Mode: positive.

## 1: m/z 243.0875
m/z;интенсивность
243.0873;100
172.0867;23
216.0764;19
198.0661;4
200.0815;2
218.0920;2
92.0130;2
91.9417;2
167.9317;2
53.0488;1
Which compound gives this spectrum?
[M+H]+ of C12H10N4O2: lumichrome, Cc1cc2nc3[nH]c(=O)[nH]c(=O)c3nc2cc1C. Likely class: Pteridines and derivatives. Eluted at 12.9 min.
Fragment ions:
243.0873: C12H11N4O2+ (precursor)
200.0815: C11H10N3O+ (loss of HNCO)
198.0661: C11H8N3O+ (loss of CH3NO)
172.0867: C10H10N3+ (loss of C2HNO2)
Candidates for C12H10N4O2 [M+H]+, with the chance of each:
lumichrome, Cc1cc2nc3[nH]c(=O)[nH]c(=O)c3nc2cc1C, p=0.93
something else, p=0.07

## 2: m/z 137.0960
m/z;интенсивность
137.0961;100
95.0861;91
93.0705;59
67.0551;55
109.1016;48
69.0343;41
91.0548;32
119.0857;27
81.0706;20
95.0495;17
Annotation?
Ion formula C9H13O+; adduct and structure open. Eluted at 14.9 min.
Fragment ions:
137.0961: C9H13O+ (precursor)
119.0857: C9H11+ (loss of H2O)
109.1016: C8H13+ (loss of CO)
95.0861: C7H11+ (loss of C2H2O)
95.0495: C6H7O+ (loss of C3H6)
93.0705: C7H9+ (loss of C2H4O)
91.0548: C7H7+ (loss of C2H6O)
81.0706: C6H9+ (loss of C3H4O)
69.0343: C4H5O+ (loss of C5H8)
67.0551: C5H7+ (loss of C4H6O)

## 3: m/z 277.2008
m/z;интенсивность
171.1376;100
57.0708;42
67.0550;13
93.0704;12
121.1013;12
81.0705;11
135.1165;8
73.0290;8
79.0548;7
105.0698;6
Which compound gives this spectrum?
C14H29O5+; most likely C14H28O5 as [M+H]+. No structure assigned. Eluted at 23.8 min.
Fragment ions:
171.1376: C10H19O2+ (loss of C4H10O3)
135.1165: C10H15+ (loss of C4H14O5)
121.1013: C9H13+ (loss of C5H16O5)
105.0698: C8H9+ (loss of C6H20O5)
93.0704: C7H9+ (loss of C7H20O5)
81.0705: C6H9+ (loss of C8H20O5)
79.0548: C6H7+ (loss of C8H22O5)
73.0290: C3H5O2+
67.0550: C5H7+
57.0708: C4H9+

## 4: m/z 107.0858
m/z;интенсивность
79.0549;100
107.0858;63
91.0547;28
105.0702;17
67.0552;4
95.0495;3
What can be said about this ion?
Ion formula C8H11+; adduct and structure open. Eluted at 10.9 min.
Fragment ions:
107.0858: C8H11+ (precursor)
91.0547: C7H7+ (loss of CH4)
79.0549: C6H7+ (loss of C2H4)
67.0552: C5H7+ (loss of C3H4)

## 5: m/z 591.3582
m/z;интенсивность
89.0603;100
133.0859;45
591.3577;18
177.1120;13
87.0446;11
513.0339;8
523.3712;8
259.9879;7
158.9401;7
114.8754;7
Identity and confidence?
[M+H]+ of C26H54O14: HO-PEG13-OH, OCCOCCOCCOCCOCCOCCOCCOCCOCCOCCOCCOCCOCCO. Eluted at 11.4 min.
Fragment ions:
591.3577: C26H55O14+ (precursor)
177.1120: C8H17O4+ (*CCOCCOCCOCCO)
133.0859: C6H13O3+ (*CCOCCOCCO)
89.0603: C4H9O2+ (*CCOCCO)
87.0446: C4H7O2+
Candidates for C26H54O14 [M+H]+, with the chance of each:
HO-PEG13-OH, OCCOCCOCCOCCOCCOCCOCCOCCOCCOCCOCCOCCOCCO, p=0.94
something else, p=0.06

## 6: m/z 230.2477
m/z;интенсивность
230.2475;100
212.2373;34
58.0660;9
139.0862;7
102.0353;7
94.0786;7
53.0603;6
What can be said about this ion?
C14H32NO+; most likely C14H31NO as [M+H]+. No structure assigned. Eluted at 15.6 min.
Fragment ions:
230.2475: C14H32NO+ (precursor)
212.2373: C14H30N+ (loss of H2O)
58.0660: C3H8N+ (loss of C11H24O)
Candidates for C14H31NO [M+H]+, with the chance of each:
12-(dimethylamino)dodecan-6-ol, CCCCCC(O)CCCCCCN(C)C, p=0.13
1-(dimethylamino)dodecan-2-ol, CCCCCCCCCCC(O)CN(C)C, p=0.04
CCCCCCCCC(CN(C)C)C(C)O (in silico), p=0.04
something else, p=0.79

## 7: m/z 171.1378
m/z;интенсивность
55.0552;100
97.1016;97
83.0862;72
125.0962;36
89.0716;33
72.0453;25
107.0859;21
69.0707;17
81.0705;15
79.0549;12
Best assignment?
Ion formula C10H19O2+; adduct and structure open. Eluted at 13.2 min.
Fragment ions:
125.0962: C8H13O+ (loss of C2H6O)
107.0859: C8H11+ (loss of C2H8O2)
97.1016: C7H13+ (loss of C3H6O2)
83.0862: C6H11+ (loss of C4H8O2)
81.0705: C6H9+ (loss of C4H10O2)
79.0549: C6H7+ (loss of C4H12O2)
69.0707: C5H9+ (loss of C5H10O2)
55.0552: C4H7+ (loss of C6H12O2)

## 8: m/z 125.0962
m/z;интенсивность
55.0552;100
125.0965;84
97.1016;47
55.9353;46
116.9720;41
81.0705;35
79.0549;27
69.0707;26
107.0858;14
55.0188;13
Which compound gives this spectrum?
Ion formula C8H13O+; adduct and structure open. Eluted at 13.2 min.
Fragment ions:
125.0965: C8H13O+ (precursor)
107.0858: C8H11+ (loss of H2O)
97.1016: C7H13+ (loss of CO)
81.0705: C6H9+ (loss of C2H4O)
79.0549: C6H7+ (loss of C2H6O)
69.0707: C5H9+ (loss of C3H4O)
55.0552: C4H7+ (loss of C4H6O)
55.0188: C3H3O+ (loss of C5H10)

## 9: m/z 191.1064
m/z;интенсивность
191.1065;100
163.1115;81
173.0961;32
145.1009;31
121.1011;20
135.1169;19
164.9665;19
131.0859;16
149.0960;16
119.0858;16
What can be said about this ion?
Ion formula C12H15O2+; adduct and structure open. Eluted at 14.6 min.
Fragment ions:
191.1065: C12H15O2+ (precursor)
173.0961: C12H13O+ (loss of H2O)
163.1115: C11H15O+ (loss of CO)
149.0960: C10H13O+ (loss of C2H2O)
145.1009: C11H13+ (loss of CH2O2)
135.1169: C10H15+ (loss of C2O2)
131.0859: C10H11+ (loss of C2H4O2)
121.1011: C9H13+ (loss of C3H2O2)
119.0858: C9H11+ (loss of C3H4O2)

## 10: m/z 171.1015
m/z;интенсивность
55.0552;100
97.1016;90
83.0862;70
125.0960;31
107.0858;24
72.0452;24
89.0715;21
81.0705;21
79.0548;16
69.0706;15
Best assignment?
Ion formula C9H15O3+; adduct and structure open. Likely class: Lactones. Eluted at 13.1 min.
Fragment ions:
125.0960: C8H13O+ (loss of CH2O2)
107.0858: C8H11+ (loss of CH2O2 + H2O)
97.1016: C7H13+ (loss of C2H2O3)
83.0862: C6H11+ (loss of C3H4O3)
81.0705: C6H9+ (loss of C3H6O3)
79.0548: C6H7+ (loss of C3H8O3)
69.0706: C5H9+ (loss of C4H6O3)
55.0552: C4H7+ (loss of C5H8O3)

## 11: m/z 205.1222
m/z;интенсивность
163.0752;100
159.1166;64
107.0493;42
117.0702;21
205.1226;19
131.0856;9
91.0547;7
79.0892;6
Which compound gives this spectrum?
[M+H-H2O]+ of C13H18O3: 2-Hydroxyibuprofen, CC(C(=O)O)c1ccc(CC(C)(C)O)cc1. Likely class: Phenylpropanoic acids. Eluted at 15.9 min.
Fragment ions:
205.1226: C13H17O2+ (precursor)
163.0752: C10H11O2+ (loss of C3H6)
159.1166: C12H15+ (loss of CH2O2)
131.0856: C10H11+ (loss of C3H6O2)
117.0702: C9H9+ (loss of C4H8O2)
107.0493: C7H7O+ (loss of C6H10O)
91.0547: C7H7+ benzyl/tropylium
Candidates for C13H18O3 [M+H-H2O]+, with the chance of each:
2-Hydroxyibuprofen, CC(C(=O)O)c1ccc(CC(C)(C)O)cc1, p=0.92
1-Hydroxyibuprofen, CC(C(=O)O)c1ccc(C(O)C(C)C)cc1, p=0.03
something else, p=0.05

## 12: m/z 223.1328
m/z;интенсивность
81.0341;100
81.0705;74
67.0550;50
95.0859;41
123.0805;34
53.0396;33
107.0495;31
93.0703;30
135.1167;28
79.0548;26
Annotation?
Ion formula C13H19O3+; adduct and structure open. Eluted at 21.0 min.
Fragment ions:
135.1167: C10H15+ (loss of C3H4O3)
123.0805: C8H11O+ (loss of C5H8O2)
107.0495: C7H7O+ (loss of C6H12O2)
95.0859: C7H11+ (loss of C6H8O3)
93.0703: C7H9+ (loss of C6H10O3)
81.0705: C6H9+ (loss of C7H10O3)
81.0341: C5H5O+ (loss of C8H14O2)
79.0548: C6H7+ (loss of C7H12O3)
67.0550: C5H7+ (loss of C8H12O3)
53.0396: C4H5+ (loss of C9H14O3)

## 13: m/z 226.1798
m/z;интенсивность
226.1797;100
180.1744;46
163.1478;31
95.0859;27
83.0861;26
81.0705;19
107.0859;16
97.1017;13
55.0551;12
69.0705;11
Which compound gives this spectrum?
Ion formula C13H24NO2+; adduct and structure open. Eluted at 19.6 min.
Fragment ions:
226.1797: C13H24NO2+ (precursor)
180.1744: C12H22N+ (loss of CH2O2)
163.1478: C12H19+ (loss of CH5NO2)
107.0859: C8H11+ (loss of C5H13NO2)
97.1017: C7H13+ (loss of C6H11NO2)
95.0859: C7H11+ (loss of C6H13NO2)
83.0861: C6H11+ (loss of C7H13NO2)
81.0705: C6H9+ (loss of C7H15NO2)
69.0705: C5H9+ (loss of C8H15NO2)
55.0551: C4H7+ (loss of C9H17NO2)

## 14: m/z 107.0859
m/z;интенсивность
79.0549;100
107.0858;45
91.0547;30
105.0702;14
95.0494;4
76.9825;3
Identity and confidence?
Ion formula C8H11+; adduct and structure open. Eluted at 13.1 min.
Fragment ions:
107.0858: C8H11+ (precursor)
91.0547: C7H7+ (loss of CH4)
79.0549: C6H7+ (loss of C2H4)

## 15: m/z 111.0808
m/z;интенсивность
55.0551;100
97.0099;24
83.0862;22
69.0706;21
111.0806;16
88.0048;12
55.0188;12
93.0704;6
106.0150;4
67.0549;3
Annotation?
Ion formula C7H11O+; adduct and structure open. Eluted at 10.4 min.
Fragment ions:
111.0806: C7H11O+ (precursor)
93.0704: C7H9+ (loss of H2O)
83.0862: C6H11+ (loss of CO)
69.0706: C5H9+ (loss of C2H2O)
55.0551: C4H7+ (loss of C3H4O)
55.0188: C3H3O+ (loss of C4H8)
Candidates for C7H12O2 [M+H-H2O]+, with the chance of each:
2-heptenoic acid, CCCCC=CC(=O)O, p=0.13
5-propyloxolan-2-one, CCCC1CCC(=O)O1, p=0.06
something else, p=0.81

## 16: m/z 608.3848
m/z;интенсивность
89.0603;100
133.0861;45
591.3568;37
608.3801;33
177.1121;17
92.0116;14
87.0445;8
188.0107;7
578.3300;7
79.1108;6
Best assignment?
[M+NH4]+ of C26H54O14: HO-PEG13-OH, OCCOCCOCCOCCOCCOCCOCCOCCOCCOCCOCCOCCOCCO. Likely class: Organooxygen compounds. Eluted at 11.4 min.
Fragment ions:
608.3801: C26H58NO14+ (precursor)
177.1121: C8H17O4+ (*CCOCCOCCOCCO)
133.0861: C6H13O3+ (*CCOCCOCCO)
89.0603: C4H9O2+ (*CCOCCO)
87.0445: C4H7O2+
Candidates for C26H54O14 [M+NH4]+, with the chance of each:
HO-PEG13-OH, OCCOCCOCCOCCOCCOCCOCCOCCOCCOCCOCCOCCOCCO, p=0.93
something else, p=0.07

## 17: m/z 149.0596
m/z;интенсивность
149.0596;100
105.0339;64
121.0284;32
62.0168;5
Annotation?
C9H9O2+; most likely C9H8O2 as [M+H]+. No structure assigned. Eluted at 14.7 min.
Fragment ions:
149.0596: C9H9O2+ (precursor)
121.0284: C7H5O2+ (loss of C2H4)
105.0339: C7H5O+ (loss of C2H4O)
Candidates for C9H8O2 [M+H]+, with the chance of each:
Vinyl benzoate, C=COC(=O)c1ccccc1, p=0.35
ethyl cyclohexa-1,3-dien-5-yne-1-carboxylate, CCOC(=O)c1c#cccc1, p=0.12
something else, p=0.53

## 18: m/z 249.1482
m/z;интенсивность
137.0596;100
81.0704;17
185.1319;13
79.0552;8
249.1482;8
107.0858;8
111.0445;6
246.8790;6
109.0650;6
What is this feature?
Ion formula C15H21O3+; adduct and structure open. Eluted at 19.3 min.
Fragment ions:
249.1482: C15H21O3+ (precursor)
137.0596: C8H9O2+ (loss of C7H12O)
111.0445: C6H7O2+ (loss of C9H14O)
109.0650: C7H9O+ (loss of C8H12O2)
107.0858: C8H11+ (loss of C7H10O3)
81.0704: C6H9+ (loss of C9H12O3)
79.0552: C6H7+ (loss of C9H14O3)

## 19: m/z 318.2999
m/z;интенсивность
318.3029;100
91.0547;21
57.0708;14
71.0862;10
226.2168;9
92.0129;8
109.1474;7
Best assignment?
Ion formula C18H40NO3+; adduct and structure open. Eluted at 22.2 min.
Fragment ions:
318.3029: C18H40NO3+ (precursor)
91.0547: C7H7+
71.0862: C5H11+
57.0708: C4H9+
Candidates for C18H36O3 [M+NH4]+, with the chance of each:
10(S)-Hydroxyoctadecanoic acid, CCCCCCCCC(O)CCCCCCCCC(=O)O, p=0.28
2-hydroxyoctadecanoate, CCCCCCCCCCCCCCCCC(O)C(=O)O, p=0.11
something else, p=0.61

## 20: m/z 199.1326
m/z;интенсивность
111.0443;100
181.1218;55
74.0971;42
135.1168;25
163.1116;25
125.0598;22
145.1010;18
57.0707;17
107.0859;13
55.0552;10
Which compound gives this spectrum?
C11H19O3+; most likely C11H18O3 as [M+H]+. No structure assigned. Eluted at 21.7 min.
Fragment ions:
181.1218: C11H17O2+ (loss of H2O)
163.1116: C11H15O+ (loss of 2 H2O)
145.1010: C11H13+ (loss of 3 H2O)
135.1168: C10H15+ (loss of CH2O2 + H2O)
125.0598: C7H9O2+ (loss of C4H10O)
111.0443: C6H7O2+ (loss of C5H12O)
107.0859: C8H11+ (loss of C3H8O3)
57.0707: C4H9+ (loss of C7H10O3)
55.0552: C4H7+ (loss of C7H12O3)

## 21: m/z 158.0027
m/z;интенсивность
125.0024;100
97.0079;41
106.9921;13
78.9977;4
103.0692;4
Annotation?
No confident match or formula. Eluted at 21.2 min.

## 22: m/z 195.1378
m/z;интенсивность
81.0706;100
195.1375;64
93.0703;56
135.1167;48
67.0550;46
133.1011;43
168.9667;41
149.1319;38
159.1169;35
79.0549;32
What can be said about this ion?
Ion formula C12H19O2+; adduct and structure open. Eluted at 19.8 min.
Fragment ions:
195.1375: C12H19O2+ (precursor)
159.1169: C12H15+ (loss of 2 H2O)
149.1319: C11H17+ (loss of CH2O2)
135.1167: C10H15+ (loss of C2H4O2)
133.1011: C10H13+ (loss of C2H6O2)
93.0703: C7H9+ (loss of C5H10O2)
81.0706: C6H9+ (loss of C6H10O2)
79.0549: C6H7+ (loss of C6H12O2)
67.0550: C5H7+ (loss of C7H12O2)

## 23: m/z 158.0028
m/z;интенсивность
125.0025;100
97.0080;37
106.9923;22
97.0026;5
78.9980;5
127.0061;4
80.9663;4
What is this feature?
Unassigned. Eluted at 19.8 min.

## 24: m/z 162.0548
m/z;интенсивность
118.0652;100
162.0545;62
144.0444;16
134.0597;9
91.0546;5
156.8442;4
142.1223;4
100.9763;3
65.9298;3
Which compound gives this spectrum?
Ion formula C9H8NO2+; adduct and structure open. Eluted at 12.1 min.
Fragment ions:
162.0545: C9H8NO2+ (precursor)
144.0444: C9H6NO+ (loss of H2O)
134.0597: C8H8NO+ (loss of CO)
118.0652: C8H8N+ (loss of CO2)
91.0546: C7H7+ (loss of C2HNO2)

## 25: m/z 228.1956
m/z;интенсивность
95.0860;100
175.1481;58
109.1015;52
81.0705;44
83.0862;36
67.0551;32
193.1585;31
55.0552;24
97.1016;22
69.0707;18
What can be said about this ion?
Ion formula C13H26NO2+; adduct and structure open. Likely class: Fatty Acyls. Eluted at 23.0 min.
Fragment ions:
193.1585: C13H21O+ (loss of H2O + NH3)
175.1481: C13H19+ (loss of 2 H2O + NH3)
109.1015: C8H13+ (loss of C5H13NO2)
97.1016: C7H13+ (loss of C6H13NO2)
95.0860: C7H11+ (loss of C6H15NO2)
83.0862: C6H11+ (loss of C7H15NO2)
81.0705: C6H9+ (loss of C7H17NO2)
69.0707: C5H9+ (loss of C8H17NO2)
67.0551: C5H7+ (loss of C8H19NO2)
55.0552: C4H7+ (loss of C9H19NO2)

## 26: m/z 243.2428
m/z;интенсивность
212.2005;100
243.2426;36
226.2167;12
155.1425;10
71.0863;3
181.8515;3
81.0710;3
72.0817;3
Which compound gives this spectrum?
C14H31N2O+; most likely C14H30N2O as [M+H]+. No structure assigned. Eluted at 18.8 min.
Fragment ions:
243.2426: C14H31N2O+ (precursor)
226.2167: C14H28NO+ (loss of NH3)
212.2005: C13H26NO+ (loss of CH5N)
155.1425: C10H19O+ (loss of C4H12N2)
Candidates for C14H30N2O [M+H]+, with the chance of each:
N-[3-(methylamino)propyl]decanamide, CCCCCCCCCC(=O)NCCCNC (in silico), p=0.18
something else, p=0.82

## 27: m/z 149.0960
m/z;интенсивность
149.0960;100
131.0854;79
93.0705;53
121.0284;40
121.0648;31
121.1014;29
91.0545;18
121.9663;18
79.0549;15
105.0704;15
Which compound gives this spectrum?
Ion formula C10H13O+; adduct and structure open. Eluted at 20.5 min.
Fragment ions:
149.0960: C10H13O+ (precursor)
131.0854: C10H11+ (loss of H2O)
121.1014: C9H13+ (loss of CO)
121.0648: C8H9O+ (loss of C2H4)
105.0704: C8H9+ (loss of C2H4O)
93.0705: C7H9+ (loss of C3H4O)
91.0545: C7H7+ (loss of C3H6O)
79.0549: C6H7+ (loss of C4H6O)

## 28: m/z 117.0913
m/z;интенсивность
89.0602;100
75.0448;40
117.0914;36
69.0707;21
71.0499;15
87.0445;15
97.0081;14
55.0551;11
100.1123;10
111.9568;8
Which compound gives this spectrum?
C6H13O2+; most likely C6H12O2 as [M+H]+. No structure assigned. Likely class: Fatty Acyls. Eluted at 16.2 min.
Fragment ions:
117.0914: C6H13O2+ (precursor)
89.0602: C4H9O2+ (loss of C2H4)
87.0445: C4H7O2+ (loss of C2H6)
75.0448: C3H7O2+ (loss of C3H6)
71.0499: C4H7O+ (loss of C2H6O)
69.0707: C5H9+ (loss of CH4O2)
55.0551: C4H7+ (loss of C2H6O2)
Candidates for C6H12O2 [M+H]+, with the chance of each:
hexanoate, CCCCCC(=O)O, p=0.57
4-Methylvaleric acid, CC(C)CCC(=O)O, p=0.10
2-Methylvaleric Acid, CCCC(C)C(=O)O, p=0.05
CCC(C)CC(=O)O, p=0.04
something else, p=0.24

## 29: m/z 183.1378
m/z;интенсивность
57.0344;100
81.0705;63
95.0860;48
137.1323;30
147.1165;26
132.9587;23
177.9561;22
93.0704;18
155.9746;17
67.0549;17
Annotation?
Ion formula C11H19O2+; adduct and structure open. Eluted at 19.9 min.
Fragment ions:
147.1165: C11H15+ (loss of 2 H2O)
137.1323: C10H17+ (loss of CH2O2)
95.0860: C7H11+ (loss of C4H8O2)
93.0704: C7H9+ (loss of C4H10O2)
81.0705: C6H9+ (loss of C5H10O2)
67.0549: C5H7+ (loss of C6H12O2)
57.0344: C3H5O+ (loss of C8H14O)

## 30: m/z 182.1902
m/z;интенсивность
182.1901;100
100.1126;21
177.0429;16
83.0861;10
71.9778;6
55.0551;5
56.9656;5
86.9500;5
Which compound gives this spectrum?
Ion formula C12H24N+; adduct and structure open. Eluted at 11.7 min.
Fragment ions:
182.1901: C12H24N+ (precursor)
100.1126: C6H14N+ (loss of C6H10)
83.0861: C6H11+ (loss of C6H13N)
55.0551: C4H7+ (loss of C8H17N)

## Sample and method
Mass spectrometer: Q Exactive
Run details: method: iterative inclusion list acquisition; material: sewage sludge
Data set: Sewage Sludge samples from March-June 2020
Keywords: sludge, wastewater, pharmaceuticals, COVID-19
